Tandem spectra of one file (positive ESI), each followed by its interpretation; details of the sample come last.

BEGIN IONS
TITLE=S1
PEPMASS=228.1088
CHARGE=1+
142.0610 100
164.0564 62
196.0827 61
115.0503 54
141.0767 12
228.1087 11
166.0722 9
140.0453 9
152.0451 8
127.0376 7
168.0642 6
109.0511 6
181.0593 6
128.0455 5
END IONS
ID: Likely formula C8H13N5O3 ([M+H]+, ion C8H14N5O3+). Elutes at 18 s.
Fragment ions: 109.0511 C4H5N4+ | 115.0503 C4H7N2O2+ | 128.0455 C4H6N3O2+ | 140.0453 C5H6N3O2+ | 141.0767 C5H9N4O+ | 142.0610 C5H8N3O2+ | 152.0451 C6H6N3O2+ | 164.0564 C6H6N5O+ | 166.0722 C6H8N5O+ | 196.0827 C7H10N5O2+ | 228.1087 precursor

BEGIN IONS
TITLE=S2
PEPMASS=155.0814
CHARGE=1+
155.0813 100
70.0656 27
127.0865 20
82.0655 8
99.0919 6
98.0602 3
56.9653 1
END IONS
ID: The ion is C7H11N2O2+. Class: Carboxylic acids and derivatives. Elutes at 18 s.
Fragment ions: 70.0656 C4H8N+ | 82.0655 C5H8N+ | 98.0602 C5H8NO+ | 99.0919 C5H11N2+ | 127.0865 C6H11N2O+ | 155.0813 precursor

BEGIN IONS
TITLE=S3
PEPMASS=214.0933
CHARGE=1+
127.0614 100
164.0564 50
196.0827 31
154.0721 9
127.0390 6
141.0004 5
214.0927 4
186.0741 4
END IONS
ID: Likely formula C7H11N5O3 ([M+H]+, ion C7H12N5O3+). Elutes at 18 s.
Fragment ions: 127.0614 C4H7N4O+ | 154.0721 C5H8N5O+ | 164.0564 C6H6N5O+ | 196.0827 C7H10N5O2+ | 214.0927 precursor

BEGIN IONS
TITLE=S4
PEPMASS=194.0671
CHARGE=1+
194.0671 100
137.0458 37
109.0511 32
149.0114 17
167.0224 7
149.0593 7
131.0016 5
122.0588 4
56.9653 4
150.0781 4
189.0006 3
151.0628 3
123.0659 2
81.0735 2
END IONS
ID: Likely formula C7H7N5O2 ([M+H]+, ion C7H8N5O2+). Class: Diazines. Elutes at 20 s.
Fragment ions: 109.0511 C4H5N4+ | 122.0588 C5H6N4+• | 123.0659 C5H7N4+ | 137.0458 C5H5N4O+ | 150.0781 C6H8N5+ | 194.0671 precursor
Candidates for C7H7N5O2 [M+H]+, with the chance of each: Toxoflavin, Cn1ncnc2c(=O)n(C)c(=O)nc1-2 44% | Fervenulin, Cn1c(=O)c2ncnnc2n(C)c1=O 11% | other 45%

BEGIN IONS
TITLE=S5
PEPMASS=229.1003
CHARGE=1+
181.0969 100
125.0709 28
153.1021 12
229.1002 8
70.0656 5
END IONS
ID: The ion is C10H17N2O2S+. Elutes at 50 s.
Fragment ions: 70.0656 C4H8N+ | 125.0709 C6H9N2O+ | 153.1021 C8H13N2O+ | 181.0969 C9H13N2O2+ | 229.1002 precursor

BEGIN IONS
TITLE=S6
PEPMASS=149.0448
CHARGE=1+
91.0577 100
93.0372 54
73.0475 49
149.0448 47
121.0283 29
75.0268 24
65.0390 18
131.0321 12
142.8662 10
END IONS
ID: Unassigned. Elutes at 63 s.

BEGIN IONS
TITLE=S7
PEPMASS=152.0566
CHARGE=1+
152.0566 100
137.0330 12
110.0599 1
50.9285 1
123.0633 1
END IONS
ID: The ion is C5H6N5O+. Elutes at 92 s.

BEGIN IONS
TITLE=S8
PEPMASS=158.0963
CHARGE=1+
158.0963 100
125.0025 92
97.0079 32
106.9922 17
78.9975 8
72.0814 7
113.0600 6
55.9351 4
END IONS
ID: Unknown. Elutes at 92 s.

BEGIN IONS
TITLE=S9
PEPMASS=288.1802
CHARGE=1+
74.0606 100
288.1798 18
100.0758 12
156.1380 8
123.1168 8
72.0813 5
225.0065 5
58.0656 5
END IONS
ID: Likely formula C14H25NO5 ([M+H]+, ion C14H26NO5+). Elutes at 99 s.
Fragment ions: 58.0656 C3H8N+ | 72.0813 C4H10N+ | 74.0606 C3H8NO+ | 100.0758 C5H10NO+ | 123.1168 C9H15+ | 156.1380 C9H18NO+ | 288.1798 precursor
Candidates for C14H25NO5 [M+H]+, with the chance of each: COC(=O)CCC(=O)OC1CC(C)(C)N(O)C(C)(C)C1 16% | CC1(C)CC(OC(=O)CCCC(=O)O)CC(C)(C)N1O (in silico) 11% | CC(CC(=O)O)C(=O)OC1CC(C)(C)N(O)C(C)(C)C1 4% | other 69%

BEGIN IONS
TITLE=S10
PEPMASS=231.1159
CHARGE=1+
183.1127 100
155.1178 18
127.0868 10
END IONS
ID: The ion is C10H19N2O2S+. Elutes at 104 s.
Fragment ions: 127.0868 C6H11N2O+ | 155.1178 C8H15N2O+ | 183.1127 C9H15N2O2+

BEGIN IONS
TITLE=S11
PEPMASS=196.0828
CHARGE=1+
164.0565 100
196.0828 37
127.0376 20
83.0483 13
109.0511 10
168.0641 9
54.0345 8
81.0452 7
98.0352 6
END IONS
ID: The ion is C7H10N5O2+. Elutes at 109 s.
Fragment ions: 54.0345 C3H4N+ | 81.0452 C4H5N2+ | 98.0352 C3H4N3O+ | 109.0511 C4H5N4+ | 127.0376 C4H5N3O2+• | 164.0565 C6H6N5O+ | 196.0828 precursor

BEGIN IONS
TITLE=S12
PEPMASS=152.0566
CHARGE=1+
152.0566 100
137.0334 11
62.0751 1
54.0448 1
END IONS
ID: The ion is C5H6N5O+. Elutes at 113 s.

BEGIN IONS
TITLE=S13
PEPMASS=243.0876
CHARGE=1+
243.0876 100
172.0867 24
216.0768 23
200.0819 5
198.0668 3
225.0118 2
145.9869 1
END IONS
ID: lumichrome, Cc1cc2nc3[nH]c(=O)[nH]c(=O)c3nc2cc1C; C12H10N4O2, [M+H]+. No standard was run. Class: Pteridines and derivatives. Elutes at 150 s.
Fragment ions: 172.0867 C10H10N3+ | 198.0668 C11H8N3O+ | 200.0819 C11H10N3O+ | 216.0768 C11H10N3O2+ | 243.0876 precursor
Candidates for C12H10N4O2 [M+H]+, with the chance of each: lumichrome, Cc1cc2nc3[nH]c(=O)[nH]c(=O)c3nc2cc1C 95% | other 5%

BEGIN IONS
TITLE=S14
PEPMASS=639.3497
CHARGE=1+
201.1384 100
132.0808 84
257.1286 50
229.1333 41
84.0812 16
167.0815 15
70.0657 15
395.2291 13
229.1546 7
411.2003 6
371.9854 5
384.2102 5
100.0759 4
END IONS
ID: Likely formula C33H46N6O7 ([M+H]+, ion C33H47N6O7+). Elutes at 151 s.
Fragment ions: 70.0657 C4H8N+ | 84.0812 C5H10N+ | 100.0759 C5H10NO+ | 132.0808 C9H10N+ | 167.0815 C8H11N2O2+ | 201.1384 C13H17N2+ | 229.1333 C14H17N2O+ | 229.1546 C11H21N2O3+ | 257.1286 C15H17N2O2+ | 395.2291 C19H31N4O5+

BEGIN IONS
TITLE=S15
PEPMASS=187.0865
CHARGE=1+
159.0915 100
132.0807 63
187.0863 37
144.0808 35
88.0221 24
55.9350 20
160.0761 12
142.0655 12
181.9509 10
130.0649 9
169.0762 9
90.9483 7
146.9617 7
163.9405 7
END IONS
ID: Likely formula C11H10N2O ([M+H]+, ion C11H11N2O+). Class: Indoles and derivatives. Elutes at 160 s.
Fragment ions: 130.0649 C9H8N+ | 132.0807 C9H10N+ | 142.0655 C10H8N+ | 144.0808 C10H10N+ | 159.0915 C10H11N2+ | 160.0761 C10H10NO+ | 169.0762 C11H9N2+ | 187.0863 precursor

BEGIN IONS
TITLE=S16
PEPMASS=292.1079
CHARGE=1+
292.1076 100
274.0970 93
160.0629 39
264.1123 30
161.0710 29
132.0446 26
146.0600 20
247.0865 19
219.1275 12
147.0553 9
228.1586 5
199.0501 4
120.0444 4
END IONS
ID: Likely formula C17H13N3O2 ([M+H]+, ion C17H14N3O2+). Class: Diazanaphthalenes. Elutes at 180 s.
Fragment ions: 120.0444 C7H6NO+ | 132.0446 C8H6NO+ | 146.0600 C9H8NO+ | 147.0553 C8H7N2O+ | 160.0629 C9H8N2O+• | 161.0710 C9H9N2O+ | 199.0501 C11H7N2O2+ | 247.0865 C16H11N2O+ | 264.1123 C16H14N3O+ | 274.0970 C17H12N3O+ | 292.1076 precursor
Candidates for C17H13N3O2 [M+H]+, with the chance of each: O=C1Nc2ccccc2C1Cc1nc2ccccc2c(=O)[nH]1 (in silico) 16% | O=c1c2ccccc2nc2n1C1Nc3ccccc3C1(O)C2 5% | other 79%

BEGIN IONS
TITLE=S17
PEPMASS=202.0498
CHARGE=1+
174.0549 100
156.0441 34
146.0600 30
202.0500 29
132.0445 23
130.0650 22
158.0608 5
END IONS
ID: The ion is C11H8NO3+. Elutes at 181 s.
Fragment ions: 130.0650 C9H8N+ | 132.0445 C8H6NO+ | 146.0600 C9H8NO+ | 156.0441 C10H6NO+ | 158.0608 C10H8NO+ | 174.0549 C10H8NO2+ | 202.0500 precursor

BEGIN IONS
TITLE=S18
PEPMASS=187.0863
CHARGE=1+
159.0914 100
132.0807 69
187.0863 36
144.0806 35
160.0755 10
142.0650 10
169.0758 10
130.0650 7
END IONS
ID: Likely formula C11H10N2O ([M+H]+, ion C11H11N2O+). Class: Indoles and derivatives. Elutes at 188 s.
Fragment ions: 130.0650 C9H8N+ | 132.0807 C9H10N+ | 142.0650 C10H8N+ | 144.0806 C10H10N+ | 159.0914 C10H11N2+ | 160.0755 C10H10NO+ | 169.0758 C11H9N2+ | 187.0863 precursor

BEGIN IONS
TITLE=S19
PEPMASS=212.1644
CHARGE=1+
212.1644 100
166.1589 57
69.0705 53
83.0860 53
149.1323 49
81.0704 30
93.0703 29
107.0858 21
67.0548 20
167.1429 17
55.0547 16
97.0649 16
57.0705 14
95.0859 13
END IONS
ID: The ion is C12H22NO2+. Elutes at 195 s.
Fragment ions: 55.0547 C4H7+ | 57.0705 C4H9+ | 67.0548 C5H7+ | 69.0705 C5H9+ | 81.0704 C6H9+ | 83.0860 C6H11+ | 93.0703 C7H9+ | 95.0859 C7H11+ | 97.0649 C6H9O+ | 107.0858 C8H11+ | 149.1323 C11H17+ | 166.1589 C11H20N+ | 167.1429 C11H19O+ | 212.1644 precursor
Candidates, with the chance of each: azacyclotridecane-2,13-dione, O=C1CCCCCCCCCCC(=O)N1 as [M+H]+ 16% | 12-amino-12-oxododecanoic acid, NC(=O)CCCCCCCCCCC(=O)O as [M+H-H2O]+ (in silico) 9% | other 75%

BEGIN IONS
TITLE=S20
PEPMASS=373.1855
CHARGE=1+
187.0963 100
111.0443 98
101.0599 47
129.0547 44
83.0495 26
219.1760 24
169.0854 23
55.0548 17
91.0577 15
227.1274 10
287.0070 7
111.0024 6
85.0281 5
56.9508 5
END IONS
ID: The ion is C18H29O8+. Elutes at 198 s.
Fragment ions: 55.0548 C4H7+ | 83.0495 C5H7O+ | 85.0281 C4H5O2+ | 101.0599 C5H9O2+ | 111.0443 C6H7O2+ | 129.0547 C6H9O3+ | 169.0854 C9H13O3+ | 187.0963 C9H15O4+ | 227.1274 C12H19O4+

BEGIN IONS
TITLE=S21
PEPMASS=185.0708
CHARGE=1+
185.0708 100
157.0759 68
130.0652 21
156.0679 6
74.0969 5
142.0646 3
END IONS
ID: The ion is C11H9N2O+. Elutes at 202 s.
Fragment ions: 130.0652 C9H8N+ | 142.0646 C10H8N+ | 157.0759 C10H9N2+ | 185.0708 precursor

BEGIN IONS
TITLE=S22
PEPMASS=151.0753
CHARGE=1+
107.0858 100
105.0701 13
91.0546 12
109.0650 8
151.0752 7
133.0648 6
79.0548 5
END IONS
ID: Likely formula C9H10O2 ([M+H]+, ion C9H11O2+). Class: Benzene and substituted derivatives. Elutes at 206 s.
Fragment ions: 79.0548 C6H7+ | 91.0546 C7H7+ | 105.0701 C8H9+ | 107.0858 C8H11+ | 109.0650 C7H9O+ | 133.0648 C9H9O+ | 151.0752 precursor
Candidates for C9H10O2 [M+H]+, with the chance of each: 3,4-Dimethylbenzoic acid, Cc1ccc(C(=O)O)cc1C 23% | Hydrocinnamic acid, O=C(O)CCc1ccccc1 9% | 3,5-dimethylbenzoic acid, Cc1cc(C)cc(C(=O)O)c1 8% | 2,3-dimethylbenzoic acid, Cc1cccc(C(=O)O)c1C 7% | 2,4-dimethylbenzoic acid, Cc1ccc(C(=O)O)c(C)c1 5% | other 48%

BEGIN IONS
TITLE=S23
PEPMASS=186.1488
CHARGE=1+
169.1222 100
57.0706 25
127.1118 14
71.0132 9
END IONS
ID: The ion is C10H20NO2+. Elutes at 213 s.
Fragment ions: 57.0706 C4H9+ | 71.0132 C3H3O2+ | 127.1118 C8H15O+ | 169.1222 C10H17O2+

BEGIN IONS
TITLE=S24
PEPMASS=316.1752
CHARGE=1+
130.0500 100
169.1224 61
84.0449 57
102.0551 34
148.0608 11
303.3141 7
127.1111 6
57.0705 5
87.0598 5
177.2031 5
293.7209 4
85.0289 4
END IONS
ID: Likely formula C15H25NO6 ([M+H]+, ion C15H26NO6+). Class: Carboxylic acids and derivatives. Elutes at 216 s.
Fragment ions: 57.0705 C4H9+ | 84.0449 C4H6NO+ | 85.0289 C4H5O2+ | 102.0551 C4H8NO2+ | 127.1111 C8H15O+ | 130.0500 C5H8NO3+ | 148.0608 C5H10NO4+ | 169.1224 C10H17O2+
Candidates for C15H25NO6 [M+H]+, with the chance of each: CCCCCCCC(=O)CC(=O)NC(CCC(=O)O)C(=O)O (in silico) 15% | CCCCCCCC(=O)CC(=O)C(=O)NC(CCO)C(=O)O (in silico) 4% | other 81%

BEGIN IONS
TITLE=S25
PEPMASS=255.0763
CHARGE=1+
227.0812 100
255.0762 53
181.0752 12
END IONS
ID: Likely formula C14H10N2O3 ([M+H]+, ion C14H11N2O3+). Elutes at 218 s.
Fragment ions: 181.0752 C12H9N2+ | 227.0812 C13H11N2O2+ | 255.0762 precursor
Candidates for C14H10N2O3 [M+H]+, with the chance of each: 9H-Pyrido(3,4-b)indole-3-carboxylic acid, 1-acetyl-, CC(=O)c1nc(C(=O)O)cc2c1[nH]c1ccccc12 15% | O=C(O)c1cc2c([nH]c3ccccc32)c(C=CO)n1 (in silico) 5% | 5-methyl-4-oxo-1H-1,10-phenanthroline-2-carboxylic acid, Cc1cc2cccnc2c2[nH]c(C(=O)O)cc(=O)c12 3% | other 77%

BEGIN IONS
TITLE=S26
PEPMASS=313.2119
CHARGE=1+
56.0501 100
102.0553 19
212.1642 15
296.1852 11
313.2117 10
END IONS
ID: The ion is C16H29N2O4+. Elutes at 218 s.
Fragment ions: 56.0501 C3H6N+ | 102.0553 C4H8NO2+ | 212.1642 C12H22NO2+ | 296.1852 C16H26NO4+ | 313.2117 precursor

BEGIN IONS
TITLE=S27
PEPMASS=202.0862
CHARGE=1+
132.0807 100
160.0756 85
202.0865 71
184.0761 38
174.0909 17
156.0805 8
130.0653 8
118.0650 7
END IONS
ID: Level 4: C12H12NO2+. Elutes at 222 s.
Fragment ions: 118.0650 C8H8N+ | 130.0653 C9H8N+ | 132.0807 C9H10N+ | 156.0805 C11H10N+ | 160.0756 C10H10NO+ | 174.0909 C11H12NO+ | 184.0761 C12H10NO+ | 202.0865 precursor

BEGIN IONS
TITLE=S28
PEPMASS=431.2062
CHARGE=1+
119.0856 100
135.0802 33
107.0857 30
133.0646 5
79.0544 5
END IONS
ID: The ion is C24H31O7+. Elutes at 227 s.
Fragment ions: 79.0544 C6H7+ | 107.0857 C8H11+ | 119.0856 C9H11+ | 133.0646 C9H9O+ | 135.0802 C9H11O+

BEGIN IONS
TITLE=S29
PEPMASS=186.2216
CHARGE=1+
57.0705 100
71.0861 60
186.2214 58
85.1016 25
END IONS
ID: The ion is C12H28N+. Elutes at 229 s.
Fragment ions: 57.0705 C4H9+ | 71.0861 C5H11+ | 85.1016 C6H13+ | 186.2214 precursor

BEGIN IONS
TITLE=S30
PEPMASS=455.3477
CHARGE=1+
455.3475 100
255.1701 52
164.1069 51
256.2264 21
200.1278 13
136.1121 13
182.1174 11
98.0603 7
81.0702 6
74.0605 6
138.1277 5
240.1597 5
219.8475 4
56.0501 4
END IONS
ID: The ion is C25H47N2O5+. Elutes at 229 s.
Fragment ions: 56.0501 C3H6N+ | 74.0605 C3H8NO+ | 81.0702 C6H9+ | 98.0603 C5H8NO+ | 136.1121 C9H14N+ | 138.1277 C9H16N+ | 164.1069 C10H14NO+ | 182.1174 C10H16NO2+ | 200.1278 C10H18NO3+ | 240.1597 C13H22NO3+ | 255.1701 C13H23N2O3+ | 256.2264 C15H30NO2+ | 455.3475 precursor

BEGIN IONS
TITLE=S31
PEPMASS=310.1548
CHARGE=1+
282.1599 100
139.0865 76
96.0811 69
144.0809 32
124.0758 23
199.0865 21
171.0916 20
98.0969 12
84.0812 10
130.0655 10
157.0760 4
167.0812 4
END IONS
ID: Likely formula C18H19N3O2 ([M+H]+, ion C18H20N3O2+). Elutes at 231 s.
Fragment ions: 84.0812 C5H10N+ | 96.0811 C6H10N+ | 98.0969 C6H12N+ | 124.0758 C7H10NO+ | 130.0655 C9H8N+ | 139.0865 C7H11N2O+ | 144.0809 C10H10N+ | 157.0760 C10H9N2+ | 167.0812 C8H11N2O2+ | 171.0916 C11H11N2+ | 199.0865 C12H11N2O+ | 282.1599 C17H20N3O+

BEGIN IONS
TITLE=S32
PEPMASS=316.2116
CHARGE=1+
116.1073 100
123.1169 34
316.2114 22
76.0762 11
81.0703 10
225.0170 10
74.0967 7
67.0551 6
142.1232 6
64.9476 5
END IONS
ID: Likely formula C16H29NO5 ([M+H]+, ion C16H30NO5+). Elutes at 231 s.
Fragment ions: 67.0551 C5H7+ | 74.0967 C4H12N+ | 76.0762 C3H10NO+ | 81.0703 C6H9+ | 116.1073 C6H14NO+ | 123.1169 C9H15+ | 142.1232 C8H16NO+ | 316.2114 precursor
Candidates for C16H29NO5 [M+H]+, with the chance of each: CCCON1C(C)(C)CC(OC(=O)CCC(=O)O)CC1(C)C 7% | COCCN1C(C)(C)CC(OC(=O)CCC(=O)O)CC1(C)C (in silico) 6% | other 87%

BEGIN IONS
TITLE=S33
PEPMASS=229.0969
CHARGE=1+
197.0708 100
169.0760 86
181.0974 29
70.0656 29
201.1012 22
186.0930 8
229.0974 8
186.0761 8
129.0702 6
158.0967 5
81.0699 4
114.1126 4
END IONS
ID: The ion is C13H13N2O2+. Elutes at 234 s.
Fragment ions: 70.0656 C4H8N+ | 81.0699 C6H9+ | 129.0702 C10H9+ | 158.0967 C11H12N+ | 169.0760 C11H9N2+ | 197.0708 C12H9N2O+ | 229.0974 precursor

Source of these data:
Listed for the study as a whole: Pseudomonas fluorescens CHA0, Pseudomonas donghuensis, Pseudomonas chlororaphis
Instrument: Q Exactive HF
Preparation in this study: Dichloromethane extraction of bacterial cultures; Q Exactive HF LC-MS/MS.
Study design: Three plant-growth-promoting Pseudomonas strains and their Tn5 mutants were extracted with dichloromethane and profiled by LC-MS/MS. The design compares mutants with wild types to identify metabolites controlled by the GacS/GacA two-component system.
Extract: dichloromethane
Dataset: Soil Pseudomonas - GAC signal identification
